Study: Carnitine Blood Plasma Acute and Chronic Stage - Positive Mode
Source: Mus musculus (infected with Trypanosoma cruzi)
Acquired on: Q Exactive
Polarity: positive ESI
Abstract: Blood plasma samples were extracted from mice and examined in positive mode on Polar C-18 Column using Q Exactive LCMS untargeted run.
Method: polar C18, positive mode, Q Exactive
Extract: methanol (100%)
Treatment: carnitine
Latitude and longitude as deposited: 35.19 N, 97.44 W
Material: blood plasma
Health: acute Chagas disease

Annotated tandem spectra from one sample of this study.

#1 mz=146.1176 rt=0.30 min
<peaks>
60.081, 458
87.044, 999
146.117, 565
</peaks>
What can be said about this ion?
Ion formula C7H16NO2+; adduct and structure open. (p = 1.00).
Peaks:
  146.117: C7H16NO2+ (precursor)
  87.044: C4H7O2+
  60.081: C3H10N+
Structure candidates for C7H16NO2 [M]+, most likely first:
  Deoxycarnitine, C[N+](C)(C)CCCC(=O)O (41%)
  Acetylcholine, CC(=O)OCC[N+](C)(C)C (32%)
  something else (27%)

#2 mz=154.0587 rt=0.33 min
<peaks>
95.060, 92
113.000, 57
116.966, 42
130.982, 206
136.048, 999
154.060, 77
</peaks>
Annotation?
Ion formula C4H9N3NaO2+; adduct and structure open. Class: Carboxylic acids and derivatives. (p = 0.94).
Peaks:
  154.060: C4H9N3NaO2+ (precursor)
  136.048: C4H7N3NaO+
Structure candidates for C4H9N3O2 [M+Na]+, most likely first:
  Creatine, CN(CC(=O)O)C(=N)N (39%)
  2-carbamimidamidopropanoic acid, CC(NC(=N)N)C(=O)O (7%)
  something else (54%)

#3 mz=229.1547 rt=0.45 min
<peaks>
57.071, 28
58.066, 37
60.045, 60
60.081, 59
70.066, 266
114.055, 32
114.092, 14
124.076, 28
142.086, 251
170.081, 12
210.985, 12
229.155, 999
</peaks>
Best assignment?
Ion formula C11H21N2O3+; adduct and structure open. Class: Carboxylic acids and derivatives. (p = 0.99).
Peaks:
  229.155: C11H21N2O3+ (precursor)
  170.081: C8H12NO3+
  142.086: C7H12NO2+
  124.076: C7H10NO+
  114.092: C6H12NO+
  114.055: C5H8NO2+
  70.066: C4H8N+
  60.081: C3H10N+
  60.045: C2H6NO+
  58.066: C3H8N+
  57.071: C4H9+
Structure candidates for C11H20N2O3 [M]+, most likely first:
  Tmap, CC(C(=O)N1CCCC1C(=O)[O-])[N+](C)(C)C (30%)
  something else (70%)

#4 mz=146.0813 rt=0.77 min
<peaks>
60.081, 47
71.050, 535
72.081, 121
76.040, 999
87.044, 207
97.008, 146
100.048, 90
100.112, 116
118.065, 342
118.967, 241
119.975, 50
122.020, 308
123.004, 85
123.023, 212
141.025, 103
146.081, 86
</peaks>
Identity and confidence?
Ion formula C6H12NO3+; adduct and structure open. Another ion of the same compound would help confirm this. (p = 0.91).
Peaks:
  146.081: C6H12NO3+ (precursor)
  87.044: C4H7O2+
  76.040: C2H6NO2+
  72.081: C4H10N+
  71.050: C4H7O+
  60.081: C3H10N+

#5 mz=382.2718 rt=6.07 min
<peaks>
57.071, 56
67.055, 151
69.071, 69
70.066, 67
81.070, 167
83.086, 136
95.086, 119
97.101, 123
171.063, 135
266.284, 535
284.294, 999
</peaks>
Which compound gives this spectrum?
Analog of SPBP 17:0;O2; mass difference +14.0157, +CH2. Ion C18H41NO5P+, neutral C18H40NO5P. Likely change: one more CH2 (methylated form or homolog). The scaffold is a hypothesis.
Peaks:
  284.294: C18H38NO+
  97.101: C7H13+
  95.086: C7H11+
  83.086: C6H11+
  81.070: C6H9+
  69.071: C5H9+

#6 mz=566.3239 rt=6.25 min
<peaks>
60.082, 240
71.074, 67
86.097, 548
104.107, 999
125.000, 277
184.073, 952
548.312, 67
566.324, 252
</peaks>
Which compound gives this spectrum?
Ion formula probably C30H49NO7P+. (p = 0.51).
Peaks:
  566.324: C30H49NO7P+ (precursor)
  184.073: C5H15NO4P+
  125.000: C2H6O4P+
  104.107: C5H14NO+
  86.097: C5H12N+
  60.082: C3H10N+

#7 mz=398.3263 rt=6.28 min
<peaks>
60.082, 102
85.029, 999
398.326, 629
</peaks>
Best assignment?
Ion formula C23H44NO4+; adduct and structure open. (p = 1.00).
Peaks:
  398.326: C23H44NO4+ (precursor)
  85.029: C4H5O2+
  60.082: C3H10N+

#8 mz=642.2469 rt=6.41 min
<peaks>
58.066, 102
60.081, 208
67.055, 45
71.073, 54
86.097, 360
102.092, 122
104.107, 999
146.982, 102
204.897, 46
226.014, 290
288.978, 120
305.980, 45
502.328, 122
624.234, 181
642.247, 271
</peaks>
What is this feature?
C32H40ClF3NO7+ fits the precursor and fragments; [M+H]+ of C32H39ClF3NO7. Structure not assigned.
Peaks:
  642.247: C32H40ClF3NO7+ (precursor)
  624.234: C32H38ClF3NO6+
  104.107: C5H14NO+
  102.092: C5H12NO+
  86.097: C5H12N+
  67.055: C5H7+
  60.081: C3H10N+
  58.066: C3H8N+
